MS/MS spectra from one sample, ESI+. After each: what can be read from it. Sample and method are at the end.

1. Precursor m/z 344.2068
(60.081 146) C3H10N+
(70.065 67) C4H8N+
(85.028 546) C4H5O2+
(86.096 117) C5H12N+
(95.085 92) C7H11+
(109.101 123) C8H13+
(121.101 57) C9H13+
(123.080 62) C8H11O+
(127.032 89)
(136.062 262)
(137.096 290) C9H13O+
(144.102 58) C7H14NO2+
(155.106 70) C9H15O2+
(165.091 999) C10H13O2+
(183.101 94) C10H15O3+
(202.064 83)
(267.122 193) C14H19O5+
(344.207 839) C17H30NO6+ precursor
acylcarnitine; CAR 10:2;O2; C17H29NO6; [M+H]+. The places of the oxygens and of any double bond are not determined. tR 177 s.

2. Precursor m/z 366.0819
(58.066 999) C3H8N+
(86.096 363)
(87.100 91)
(120.081 40) C8H10N+
(285.052 20)
(366.083 128) C16H16NO9+ precursor
Formula only (level 4): ion C16H16NO9+; adduct uncertain. tR 113 s.

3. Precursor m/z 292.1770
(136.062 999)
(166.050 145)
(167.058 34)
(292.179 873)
Unassigned. tR 176 s.

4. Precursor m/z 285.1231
(58.065 121) C3H8N+
(70.065 999) C4H8N+
(72.081 184) C4H10N+
(86.060 294) C4H8NO+
(86.096 623)
(93.070 123) C7H9+
(110.071 122)
(114.055 965) C5H8NO2+
(120.081 156) C8H10N+
(130.065 372) C9H8N+
(144.080 449) C10H10N+
(155.064 207)
(156.175 259)
(170.060 923) C11H8NO+
(172.075 134) C11H10NO+
(239.142 120)
(241.227 402)
(285.121 354) C16H17N2O3+ precursor
The ion is C16H17N2O3+. tR 157 s.

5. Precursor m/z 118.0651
(58.066 15)
(59.073 17)
(72.081 14)
(76.933 23)
(91.054 116) C7H7+
(94.943 16)
(95.049 9)
(110.053 7)
(118.065 999) C8H8N+ precursor
The ion is C8H8N+. tR 180 s.

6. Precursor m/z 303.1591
(57.034 217) C3H5O+
(79.054 193) C6H7+
(81.070 189) C6H9+
(91.054 204) C7H7+
(93.070 193) C7H9+
(105.070 226) C8H9+
(109.065 280) C7H9O+
(117.070 194) C9H9+
(121.065 235) C8H9O+
(131.085 188) C10H11+
(135.080 200) C9H11O+
(143.085 199) C11H11+
(147.080 208) C10H11O+
(161.096 281) C11H13O+
(239.143 244) C17H19O+
(257.152 206) C17H21O2+
(285.147 440) C18H21O3+
(303.158 999) C18H23O4+ precursor
The ion is C18H23O4+. tR 194 s.

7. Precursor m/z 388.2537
(58.066 48)
(70.065 202)
(72.081 116)
(84.081 119)
(86.096 193)
(89.060 999) C4H9O2+
(95.049 44) C6H7O+
(110.072 60)
(120.081 107)
(127.032 55)
(129.102 103)
(133.086 639) C6H13O3+
(177.112 200) C8H17O4+
(202.065 47)
(208.133 88) C12H18NO2+
(314.218 62)
(328.892 51)
(371.227 231) C16H35O9+
The ion is C16H38NO9+. Class: Organooxygen compounds. tR 150 s.

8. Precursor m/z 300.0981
(86.097 28)
(126.055 21)
(159.092 30)
(185.071 700) C11H9N2O+
(187.087 23)
(213.066 999) C12H9N2O2+
(254.092 60) C14H12N3O2+
(256.154 61)
(282.087 133) C15H12N3O3+
(300.097 179) C15H14N3O4+ precursor
Likely formula C15H13N3O4 ([M+H]+, ion C15H14N3O4+). tR 182 s.
Structure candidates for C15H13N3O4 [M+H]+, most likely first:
- O=C(NC(CO)C(=O)O)c1cc2c(cn1)[nH]c1ccccc12 (in silico): 20%
- something else: 80%

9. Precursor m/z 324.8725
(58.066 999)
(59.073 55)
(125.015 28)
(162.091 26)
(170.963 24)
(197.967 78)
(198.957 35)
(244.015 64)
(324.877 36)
Unknown. tR 107 s.

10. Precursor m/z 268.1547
(67.054 253) C5H7+
(79.054 341) C6H7+
(88.039 250) C3H6NO2+
(91.054 291) C7H7+
(93.070 363) C7H9+
(105.070 231) C8H9+
(107.085 411) C8H11+
(114.055 249) C5H8NO2+
(121.101 274) C9H13+
(128.070 580) C6H10NO2+
(131.085 287) C10H11+
(133.101 449) C10H13+
(149.096 216) C10H13O+
(166.086 218) C9H12NO2+
(175.111 192) C12H15O+
(222.149 187) C13H20NO2+
(250.143 406) C14H20NO3+
(268.153 999) C14H22NO4+ precursor
The ion is C14H22NO4+. Class: Carboxylic acids and derivatives. tR 184 s.

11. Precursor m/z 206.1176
(58.066 999) C3H8N+
(59.069 26)
(86.096 64) C5H12N+
(143.031 50)
(206.117 31) C12H16NO2+ precursor
The ion is C12H16NO2+. tR 108 s.
Structure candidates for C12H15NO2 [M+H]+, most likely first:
- 3-[(dimethylamino)methyl]-2,3-dihydrochromen-4-one, CN(C)CC1COc2ccccc2C1=O: 12%
- N-cyclopropyl-3-(4-hydroxyphenyl)propanamide, O=C(CCc1ccc(O)cc1)NC1CC1: 3%
- something else: 85%

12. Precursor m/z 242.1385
(68.050 103) C4H6N+
(79.054 98) C6H7+
(80.050 278) C5H6N+
(81.070 289) C6H9+
(93.070 106) C7H9+
(95.085 263) C7H11+
(107.085 130) C8H11+
(114.055 212) C5H8NO2+
(121.101 212) C9H13+
(123.080 172) C8H11O+
(126.055 999) C6H8NO2+
(129.102 155)
(131.085 87) C10H11+
(149.096 134) C10H13O+
(178.122 117) C11H16NO+
(196.133 263) C11H18NO2+
(224.128 215) C12H18NO3+
(242.139 992) C12H20NO4+ precursor
The ion is C12H20NO4+. Class: Carboxylic acids and derivatives. tR 151 s.

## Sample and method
Source given for the study: environmental samples
Acquired on: Q Exactive
Preparation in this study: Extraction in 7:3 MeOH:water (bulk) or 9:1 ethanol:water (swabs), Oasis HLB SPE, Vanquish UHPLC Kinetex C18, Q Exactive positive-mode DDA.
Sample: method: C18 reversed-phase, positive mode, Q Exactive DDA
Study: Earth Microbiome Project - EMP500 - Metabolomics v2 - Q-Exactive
